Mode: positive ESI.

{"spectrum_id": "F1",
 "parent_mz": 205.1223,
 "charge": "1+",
 "peaks": {"81.070": [60, "C6H9+"], "83.050": [261, "C5H7O+"], "91.055": [65, "C7H7+"], "93.071": [74, "C7H9+"], "95.050": [44, "C6H7O+"], "95.086": [89, "C7H11+"], "105.071": [89, "C8H9+"], "107.086": [142, "C8H11+"], "109.065": [114, "C7H9O+"], "113.964": 49, "119.086": [137, "C9H11+"], "121.065": [75, "C8H9O+"], "121.101": [218, "C9H13+"], "123.081": [63, "C8H11O+"], "131.086": [83, "C10H11+"], "133.101": [78, "C10H13+"], "135.081": [116, "C9H11O+"], "135.117": [243, "C10H15+"], "143.086": [45, "C11H11+"], "145.101": 366, "147.080": [52, "C10H11O+"], "147.117": [91, "C11H15+"], "149.060": [202, "C9H9O2+"], "149.096": [99, "C10H13O+"], "159.117": [364, "C12H15+"], "161.096": [56, "C11H13O+"], "162.104": [99, "C11H14O+•"], "163.075": [44, "C10H11O2+"], "163.112": [325, "C11H15O+"], "163.148": 168, "172.088": [80, "C12H12O+•"], "177.127": [50, "C12H17O+"], "177.164": 146, "187.112": [226, "C13H15O+"], "187.148": 333, "205.123": [999, "C13H17O2+ precursor"]}}
Interpretation: The ion is C13H17O2+. Confidence 1.00. It comes off at 10.0 min.

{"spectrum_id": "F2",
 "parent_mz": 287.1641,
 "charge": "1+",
 "peaks": {"81.071": [62, "C6H9+"], "93.070": [141, "C7H9+"], "95.086": [149, "C7H11+"], "109.065": [69, "C7H9O+"], "109.102": [105, "C8H13+"], "119.086": [88, "C9H11+"], "121.102": [99, "C9H13+"], "123.081": [66, "C8H11O+"], "133.101": [94, "C10H13+"], "135.081": [77, "C9H11O+"], "137.096": [115, "C9H13O+"], "145.101": 70, "147.080": [86, "C10H11O+"], "149.060": [275, "C9H9O2+"], "157.102": 98, "159.116": [69, "C12H15+"], "161.096": [69, "C11H13O+"], "165.091": [617, "C10H13O2+"], "171.081": [80, "C12H11O+"], "171.117": [103, "C13H15+"], "175.112": [84, "C12H15O+"], "183.117": [64, "C14H15+"], "185.132": [70, "C14H17+"], "187.112": [63, "C13H15O+"], "189.091": [99, "C12H13O2+"], "190.135": [81, "C13H18O+•"], "199.112": [64, "C14H15O+"], "199.148": [79, "C15H19+"], "227.143": [152, "C16H19O+"], "229.122": [75, "C15H17O2+"], "241.159": [110, "C17H21O+"], "245.153": [170, "C16H21O2+"], "255.215": 99, "269.154": [188, "C18H21O2+"], "269.190": 100, "287.164": [999, "C18H23O3+ precursor"]}}
Interpretation: The ion is C18H23O3+. Confidence 0.99. It comes off at 10.0 min.

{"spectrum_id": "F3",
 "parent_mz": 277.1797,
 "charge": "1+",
 "peaks": {"81.071": [238, "C6H9+"], "89.060": 630, "93.070": [156, "C7H9+"], "95.086": [228, "C7H11+"], "105.070": [162, "C8H9+"], "107.086": [195, "C8H11+"], "109.101": [235, "C8H13+"], "119.086": [367, "C9H11+"], "121.102": [205, "C9H13+"], "133.101": [202, "C10H13+"], "135.117": [155, "C10H15+"], "137.096": [156, "C9H13O+"], "145.101": 196, "147.044": [630, "C9H7O2+"], "147.117": [225, "C11H15+"], "151.096": 192, "157.102": 171, "159.116": [296, "C12H15+"], "161.096": [275, "C11H13O+"], "161.133": [156, "C12H17+"], "165.055": [820, "C9H9O3+"], "171.117": [188, "C13H15+"], "173.133": [195, "C13H17+"], "175.112": [163, "C12H15O+"], "185.132": [163, "C14H17+"], "189.074": 184, "203.089": 159, "203.107": [379, "C13H15O2+"], "217.122": [202, "C14H17O2+"], "217.159": [217, "C15H21O+"], "221.117": [501, "C13H17O3+"], "231.174": [226, "C16H23O+"], "235.169": 210, "259.170": [474, "C17H23O2+"], "259.205": 165, "277.180": [999, "C17H25O3+ precursor"]}}
Interpretation: The ion is C17H25O3+. Confidence 1.00. It comes off at 10.0 min.

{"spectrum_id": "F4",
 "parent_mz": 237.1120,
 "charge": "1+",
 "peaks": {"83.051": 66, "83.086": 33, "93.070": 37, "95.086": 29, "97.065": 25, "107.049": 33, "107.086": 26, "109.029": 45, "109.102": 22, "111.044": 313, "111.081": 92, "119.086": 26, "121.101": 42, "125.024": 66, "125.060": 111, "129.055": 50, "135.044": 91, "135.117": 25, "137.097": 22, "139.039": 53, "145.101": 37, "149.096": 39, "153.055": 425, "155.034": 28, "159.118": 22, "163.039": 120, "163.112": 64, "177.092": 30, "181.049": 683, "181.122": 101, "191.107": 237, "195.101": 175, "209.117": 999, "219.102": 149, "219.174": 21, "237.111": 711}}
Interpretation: Unassigned. It comes off at 10.0 min.

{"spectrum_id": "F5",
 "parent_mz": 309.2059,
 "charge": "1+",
 "peaks": {"81.070": [44, "C6H9+"], "83.086": 39, "85.029": [56, "C4H5O2+"], "93.070": [50, "C7H9+"], "95.086": [64, "C7H11+"], "107.086": [72, "C8H11+"], "109.101": [64, "C8H13+"], "111.081": 36, "115.039": [210, "C5H7O3+"], "119.086": [88, "C9H11+"], "121.101": [98, "C9H13+"], "123.081": [50, "C8H11O+"], "133.101": [127, "C10H13+"], "135.117": [44, "C10H15+"], "137.060": [62, "C8H9O2+"], "145.101": 41, "147.117": [56, "C11H15+"], "149.096": 36, "157.101": 49, "161.096": [85, "C11H13O+"], "165.055": [212, "C9H9O3+"], "171.117": 40, "175.112": [104, "C12H15O+"], "179.107": [69, "C11H15O2+"], "189.128": [41, "C13H17O+"], "193.122": [158, "C12H17O2+"], "203.106": 53, "221.117": [999, "C13H17O3+"], "225.110": 41, "231.138": [112, "C15H19O2+"], "235.131": 70, "249.127": 37, "253.143": [600, "C14H21O4+"], "273.185": [55, "C18H25O2+"], "277.181": 36, "291.197": [122, "C18H27O3+"]}}
Interpretation: The ion is C18H29O4+. Confidence 1.00. It comes off at 10.1 min.

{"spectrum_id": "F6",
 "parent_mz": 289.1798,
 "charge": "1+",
 "peaks": {"81.071": [91, "C6H9+"], "93.070": [71, "C7H9+"], "95.086": [105, "C7H11+"], "107.086": [111, "C8H11+"], "109.102": [81, "C8H13+"], "119.086": [106, "C9H11+"], "121.101": [94, "C9H13+"], "131.085": [76, "C10H11+"], "133.101": [116, "C10H13+"], "135.080": [78, "C9H11O+"], "145.101": 109, "147.117": [80, "C11H15+"], "149.060": [114, "C9H9O2+"], "149.096": [69, "C10H13O+"], "157.101": 93, "159.117": [133, "C12H15+"], "161.096": [78, "C11H13O+"], "171.116": 99, "173.096": 76, "173.133": [86, "C13H17+"], "185.132": [85, "C14H17+"], "187.112": [92, "C13H15O+"], "187.148": [80, "C14H19+"], "189.090": 78, "189.128": [65, "C13H17O+"], "201.127": 83, "201.164": [105, "C15H21+"], "211.148": 80, "215.107": [67, "C14H15O2+"], "215.143": [66, "C15H19O+"], "225.163": 69, "229.122": [73, "C15H17O2+"], "229.159": [152, "C16H21O+"], "243.175": [124, "C17H23O+"], "271.169": [295, "C18H23O2+"], "289.180": [999, "C18H25O3+ precursor"]}}
Interpretation: The ion is C18H25O3+. Confidence 1.00. It comes off at 10.1 min.

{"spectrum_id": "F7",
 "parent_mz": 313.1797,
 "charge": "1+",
 "peaks": {"81.071": [164, "C6H9+"], "93.070": [131, "C7H9+"], "95.050": [130, "C6H7O+"], "95.086": [218, "C7H11+"], "105.070": [130, "C8H9+"], "107.086": [186, "C8H11+"], "109.065": [134, "C7H9O+"], "109.102": [182, "C8H13+"], "119.086": [160, "C9H11+"], "121.101": [144, "C9H13+"], "131.086": [102, "C10H11+"], "133.102": [110, "C10H13+"], "135.081": [97, "C9H11O+"], "143.086": [117, "C11H11+"], "145.102": 150, "157.101": 153, "159.117": [101, "C12H15+"], "169.101": [106, "C13H13+"], "171.117": [168, "C13H15+"], "183.021": 225, "183.117": [179, "C14H15+"], "185.133": [114, "C14H17+"], "197.133": [136, "C15H17+"], "199.112": [114, "C14H15O+"], "199.149": [132, "C15H19+"], "209.037": 129, "211.112": [209, "C15H15O+"], "211.149": [114, "C16H19+"], "225.128": [124, "C16H17O+"], "239.107": [99, "C16H15O2+"], "239.143": [124, "C17H19O+"], "253.159": [160, "C18H21O+"], "267.175": [240, "C19H23O+"], "281.154": [113, "C19H21O2+"], "295.170": [422, "C20H23O2+"], "313.180": [999, "C20H25O3+ precursor"]}}
Interpretation: The ion is C20H25O3+. Confidence 1.00. It comes off at 10.2 min.

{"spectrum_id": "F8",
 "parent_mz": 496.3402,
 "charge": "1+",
 "peaks": {"81.071": 29, "83.086": 14, "86.097": [181, "C5H12N+"], "93.071": 20, "95.049": 17, "95.086": [40, "C7H11+"], "104.107": [507, "C5H14NO+"], "105.070": 22, "107.086": 28, "109.065": 22, "109.101": 22, "119.086": 25, "121.102": 19, "123.081": 21, "125.000": [76, "C2H6O4P+"], "133.102": 27, "135.117": 19, "145.101": 16, "147.117": 15, "149.096": 22, "157.101": 20, "159.080": 16, "159.117": 18, "161.096": 20, "161.132": 16, "171.117": 16, "173.133": 18, "175.112": 16, "184.073": [999, "C5H15NO4P+"], "219.175": 15, "313.274": 15, "323.187": 14, "478.269": 17, "478.329": [61, "C24H49NO6P+"], "479.239": 21, "496.339": [99, "C24H51NO7P+ precursor"]}}
Interpretation: LPC 16:0, C24H50NO7P, [M+H]+; lysophosphatidylcholine by its class-specific fragments. It comes off at 10.2 min.

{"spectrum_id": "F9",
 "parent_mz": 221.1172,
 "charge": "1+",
 "peaks": {"81.070": 9, "83.086": [41, "C6H11+"], "85.029": [16, "C4H5O2+"], "95.050": [25, "C6H7O+"], "95.086": 16, "97.102": 9, "99.044": 11, "105.070": 11, "107.086": 8, "109.065": 12, "111.044": [31, "C6H7O2+"], "119.086": [16, "C9H11+"], "121.101": 9, "123.117": [21, "C9H15+"], "125.060": [71, "C7H9O2+"], "129.055": 15, "133.101": [46, "C10H13+"], "135.080": 11, "137.060": [391, "C8H9O2+"], "137.096": 10, "139.076": 13, "147.081": 8, "147.117": [20, "C11H15+"], "151.075": [28, "C9H11O2+"], "151.112": [76, "C10H15O+"], "161.096": [78, "C11H13O+"], "161.133": 7, "163.076": [16, "C10H11O2+"], "165.055": [391, "C9H9O3+"], "165.091": [28, "C10H13O2+"], "175.112": [74, "C12H15O+"], "175.148": 8, "179.107": [49, "C11H15O2+"], "193.122": [247, "C12H17O2+"], "203.107": [18, "C13H15O2+"], "221.117": [999, "C13H17O3+ precursor"]}}
Interpretation: The ion is C13H17O3+. Confidence 1.00. It comes off at 10.2 min.

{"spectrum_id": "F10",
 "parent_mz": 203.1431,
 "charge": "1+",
 "peaks": {"79.055": [14, "C6H7+"], "81.070": [18, "C6H9+"], "91.055": [15, "C7H7+"], "93.070": [21, "C7H9+"], "95.050": [26, "C6H7O+"], "95.086": [21, "C7H11+"], "97.065": [9, "C6H9O+"], "105.070": [57, "C8H9+"], "107.086": [32, "C8H11+"], "109.065": [18, "C7H9O+"], "117.070": [14, "C9H9+"], "119.086": [91, "C9H11+"], "121.101": [23, "C9H13+"], "129.070": [20, "C10H9+"], "131.086": [26, "C10H11+"], "133.065": [32, "C9H9O+"], "133.102": [71, "C10H13+"], "142.078": [23, "C11H10+•"], "143.086": [55, "C11H11+"], "145.101": 47, "147.080": [46, "C10H11O+"], "147.117": [43, "C11H15+"], "156.093": [12, "C12H12+•"], "157.101": 111, "159.080": [11, "C11H11O+"], "159.117": [52, "C12H15+"], "161.096": [62, "C11H13O+"], "161.133": [50, "C12H17+"], "170.109": [34, "C13H14+•"], "174.104": [12, "C12H14O+•"], "175.112": [52, "C12H15O+"], "175.148": [46, "C13H19+"], "185.096": 19, "185.133": [99, "C14H17+"], "188.120": [19, "C13H16O+•"], "203.143": [999, "C14H19O+ precursor"]}}
Interpretation: The ion is C14H19O+. Confidence 1.00. It comes off at 10.2 min.

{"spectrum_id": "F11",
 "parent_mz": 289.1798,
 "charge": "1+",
 "peaks": {"81.071": [62, "C6H9+"], "93.070": [58, "C7H9+"], "95.086": [72, "C7H11+"], "105.070": [44, "C8H9+"], "107.086": [55, "C8H11+"], "109.065": [44, "C7H9O+"], "109.102": [69, "C8H13+"], "119.086": [72, "C9H11+"], "121.102": [117, "C9H13+"], "123.117": [43, "C9H15+"], "133.101": [65, "C10H13+"], "145.101": 86, "147.117": [49, "C11H15+"], "157.102": 36, "159.117": [55, "C12H15+"], "161.097": [44, "C11H13O+"], "169.101": [40, "C13H13+"], "171.117": [54, "C13H15+"], "173.097": 40, "173.133": [102, "C13H17+"], "183.117": [38, "C14H15+"], "185.132": 47, "187.112": [67, "C13H15O+"], "187.149": [63, "C14H19+"], "201.128": [41, "C14H17O+"], "201.164": [44, "C15H21+"], "211.149": [45, "C16H19+"], "215.107": [51, "C14H15O2+"], "215.143": [43, "C15H19O+"], "229.159": [67, "C16H21O+"], "243.174": [67, "C17H23O+"], "253.160": [75, "C18H21O+"], "257.155": [52, "C17H21O2+"], "271.170": [124, "C18H23O2+"], "271.206": 57, "289.181": [999, "C18H25O3+ precursor"]}}
Interpretation: The ion is C18H25O3+. Confidence 1.00. It comes off at 10.3 min.

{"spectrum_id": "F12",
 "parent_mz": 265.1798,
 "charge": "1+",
 "peaks": {"81.071": [48, "C6H9+"], "95.086": [73, "C7H11+"], "105.070": 32, "107.086": [51, "C8H11+"], "109.102": [42, "C8H13+"], "119.086": [53, "C9H11+"], "121.065": 31, "121.101": [62, "C9H13+"], "123.081": 33, "133.102": [42, "C10H13+"], "135.117": 35, "137.097": 33, "145.102": 41, "147.117": 39, "149.024": 54, "149.096": [67, "C10H13O+"], "153.055": [56, "C8H9O3+"], "159.117": [67, "C12H15+"], "163.112": [44, "C11H15O+"], "173.097": 43, "173.133": 31, "187.149": 36, "191.107": [999, "C12H15O2+"], "195.118": 31, "201.127": 34, "205.123": 34, "205.160": [47, "C14H21O+"], "209.116": 132, "222.105": 48, "229.123": 34, "229.160": [44, "C16H21O+"], "237.128": 53, "247.207": 41, "250.099": 33, "250.157": 32, "265.181": [836, "C16H25O3+ precursor"]}}
Interpretation: The ion is C16H25O3+. Confidence 1.00. It comes off at 10.3 min.

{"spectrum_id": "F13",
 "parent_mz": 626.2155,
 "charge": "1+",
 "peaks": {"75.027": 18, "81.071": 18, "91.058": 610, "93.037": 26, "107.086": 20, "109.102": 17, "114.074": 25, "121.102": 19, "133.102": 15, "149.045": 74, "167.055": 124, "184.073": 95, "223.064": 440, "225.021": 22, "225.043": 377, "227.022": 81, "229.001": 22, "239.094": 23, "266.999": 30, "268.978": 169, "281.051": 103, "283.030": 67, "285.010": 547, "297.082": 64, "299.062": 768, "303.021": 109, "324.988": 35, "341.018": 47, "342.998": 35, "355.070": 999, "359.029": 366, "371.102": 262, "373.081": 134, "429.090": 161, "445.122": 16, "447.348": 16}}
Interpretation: Unassigned. It comes off at 10.3 min.

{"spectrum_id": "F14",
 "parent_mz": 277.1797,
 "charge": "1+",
 "peaks": {"105.070": 16, "121.065": 22, "133.065": 15, "133.101": 16, "135.080": 26, "137.060": 39, "147.080": 13, "161.060": 35, "161.096": [999, "C11H13O+"], "163.075": [68, "C10H11O2+"], "165.054": [288, "C9H9O3+"], "175.112": [268, "C12H15O+"], "177.127": 11, "179.106": [191, "C11H15O2+"], "193.122": 14, "203.106": [641, "C13H15O2+"], "217.158": 11, "219.138": [81, "C14H19O2+"], "221.117": 548, "277.179": [17, "C17H25O3+ precursor"]}}
Interpretation: The ion is C17H25O3+. Confidence 1.00. It comes off at 10.3 min.
Possible structures for C17H24O3 [M+H]+ (probability): CC(C)(C)C1=CC(=CC(=O)CO)C=C(C(C)(C)C)C1=O, p=0.10; other, p=0.90

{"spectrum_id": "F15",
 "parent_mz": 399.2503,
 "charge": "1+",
 "peaks": {"83.086": [249, "C6H11+"], "98.985": [191, "H4O4P+"], "101.097": [264, "C6H13O+ (piece *CCOCCCC)"], "125.000": [59, "C2H6O4P+"], "143.010": [193, "C2H8O5P+"], "199.073": [999, "C6H16O5P+"], "225.089": [19, "C8H18O5P+"], "243.099": [35, "C8H20O6P+"], "299.162": [377, "C12H28O6P+ (piece *OP(=O)(OCCOCCCC)OCCOCCCC)"], "399.251": [49, "C18H40O7P+ precursor"]}}
Interpretation: [M+H]+ of Tri(butoxyethyl)phosphate (C18H39O7P); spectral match. CCCCOCCOP(=O)(OCCOCCCC)OCCOCCCC. Class: Organic phosphoric acids and derivatives. It comes off at 10.4 min.

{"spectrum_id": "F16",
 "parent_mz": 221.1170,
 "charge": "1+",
 "peaks": {"81.071": [55, "C6H9+"], "83.050": 26, "83.086": 24, "93.070": 24, "95.086": [70, "C7H11+"], "105.070": [60, "C8H9+"], "107.086": [63, "C8H11+"], "109.101": [43, "C8H13+"], "119.086": [59, "C9H11+"], "121.101": [41, "C9H13+"], "123.044": 23, "123.080": [45, "C8H11O+"], "123.117": [93, "C9H15+"], "133.101": [77, "C10H13+"], "137.060": [184, "C8H9O2+"], "137.096": 27, "137.132": 34, "147.080": [52, "C10H11O+"], "147.116": [49, "C11H15+"], "151.075": 30, "153.091": [102, "C9H13O2+"], "161.096": [999, "C11H13O+"], "161.133": 42, "163.112": 29, "165.055": [707, "C9H9O3+"], "165.091": [125, "C10H13O2+"], "175.112": [218, "C12H15O+"], "179.107": [560, "C11H15O2+"], "179.143": 37, "185.132": 28, "193.122": [72, "C12H17O2+"], "193.159": 154, "203.106": [212, "C13H15O2+"], "203.143": 57, "203.181": 25, "221.117": [745, "C13H17O3+ precursor"]}}
Interpretation: The ion is C13H17O3+. Confidence 1.00. It comes off at 10.5 min.

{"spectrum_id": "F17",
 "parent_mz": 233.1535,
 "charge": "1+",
 "peaks": {"81.070": 24, "83.050": 18, "93.071": 18, "95.086": 22, "105.070": 15, "107.086": 19, "109.029": [999, "C6H5O2+"], "109.101": 20, "111.044": [50, "C6H7O2+"], "119.086": 13, "121.065": 16, "121.102": 17, "123.081": 12, "123.117": [65, "C9H15+"], "131.086": 22, "133.101": 23, "135.081": 12, "145.101": 31, "149.096": 22, "149.132": 17, "151.111": 40, "159.081": 14, "159.117": 28, "163.111": 17, "173.096": 24, "173.133": 32, "175.112": 12, "177.091": 36, "177.128": 17, "182.109": 13, "187.149": 15, "191.143": 16, "197.133": 15, "215.143": 18, "215.180": 11, "233.154": [914, "C15H21O2+ precursor"]}}
Interpretation: The ion is C15H21O2+. Confidence 1.00. It comes off at 10.5 min.

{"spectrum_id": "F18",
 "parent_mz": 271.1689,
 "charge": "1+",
 "peaks": {"81.071": 24, "85.029": 21, "93.070": 20, "95.086": [43, "C7H11+"], "105.070": 37, "109.065": 23, "109.102": [46, "C8H13+"], "119.085": 38, "121.102": [40, "C9H13+"], "123.117": 23, "133.101": [999, "C10H13+"], "145.101": 37, "147.117": 38, "149.096": 22, "151.075": 37, "157.102": 23, "159.117": 29, "169.101": 33, "171.117": 33, "173.096": 28, "173.133": 28, "183.117": 34, "185.133": 23, "187.112": 29, "191.107": 21, "197.133": 26, "211.112": 25, "211.148": [58, "C16H19+"], "213.127": 25, "215.107": [49, "C14H15O2+"], "225.163": 59, "229.124": 33, "229.160": 40, "253.159": [59, "C18H21O+"], "256.145": 20, "271.169": [592, "C18H23O2+ precursor"]}}
Interpretation: The ion is C18H23O2+. Confidence 1.00. It comes off at 10.5 min.

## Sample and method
Source given for the study: environmental samples
MS platform: Q Exactive
Preparation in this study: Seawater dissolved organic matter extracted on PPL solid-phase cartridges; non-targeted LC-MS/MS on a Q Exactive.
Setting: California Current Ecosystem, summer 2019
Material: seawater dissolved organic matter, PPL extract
Extract: PPL solid-phase extraction
Study: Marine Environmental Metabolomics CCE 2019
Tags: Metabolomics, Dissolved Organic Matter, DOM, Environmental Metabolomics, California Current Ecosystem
